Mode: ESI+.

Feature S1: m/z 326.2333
326.2334 37 precursor
233.1532 91 C15H21O2+
205.1588 42 C14H21O+
193.1586 49 C13H21O+
175.1478 47 C13H19+
167.1066 100 C10H15O2+
121.1013 63 C9H13+
87.0442 40 C4H7O2+
86.0965 41
74.0965 36
What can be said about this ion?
The ion is C18H32NO4+. (p = 0.94). Eluted at 4.6 min.

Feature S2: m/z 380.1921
248.0966 44
173.0811 29 C8H13O4+
155.0703 33 C8H11O3+
130.1590 17
123.0807 16 C8H11O+
99.0443 18 C5H7O2+
97.0651 19 C6H9O+
87.0442 42 C4H7O2+
74.0965 39
69.0335 100 C4H5O+
Identity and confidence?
The ion is C16H30NO9+. (p = 0.99). Eluted at 4.7 min.

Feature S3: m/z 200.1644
183.1378 29 C11H19O2+
165.1273 48 C11H17O+
158.9613 37
147.1168 54 C11H15+
146.9614 59
128.9507 84
95.0858 96 C7H11+
85.0649 61 C5H9O+
81.0700 100 C6H9+
67.0543 34 C5H7+
Annotation?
The ion is C11H22NO2+. (p = 0.96). Eluted at 4.8 min.

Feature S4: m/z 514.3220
497.2955 26 C23H45O11+
303.1804 21
215.1279 51 C11H19O4+
177.1121 19 C8H17O4+
133.0859 55 C6H13O3+
130.1591 69
99.0807 23 C6H11O+
99.0444 66 C5H7O2+
89.0599 100 C4H9O2+
74.0964 20
Which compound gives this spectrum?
The ion is C23H48NO11+. (p = 0.99). Eluted at 4.7 min.

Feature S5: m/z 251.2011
251.2009 60 precursor
167.1065 52 C10H15O2+
123.1168 45 C9H15+
123.0805 51 C8H11O+
121.1012 40 C9H13+
111.0442 100 C6H7O2+
109.1014 59 C8H13+
95.0857 71 C7H11+
81.0700 54 C6H9+
59.0493 57 C3H7O+
What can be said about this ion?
Ion C16H27O2+, likely [M+H]+ of C16H26O2; structure open. (p = 0.91). Eluted at 4.6 min.

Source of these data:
Source given for the study: Cyanobacteria
Acquired on: Q Exactive
Preparation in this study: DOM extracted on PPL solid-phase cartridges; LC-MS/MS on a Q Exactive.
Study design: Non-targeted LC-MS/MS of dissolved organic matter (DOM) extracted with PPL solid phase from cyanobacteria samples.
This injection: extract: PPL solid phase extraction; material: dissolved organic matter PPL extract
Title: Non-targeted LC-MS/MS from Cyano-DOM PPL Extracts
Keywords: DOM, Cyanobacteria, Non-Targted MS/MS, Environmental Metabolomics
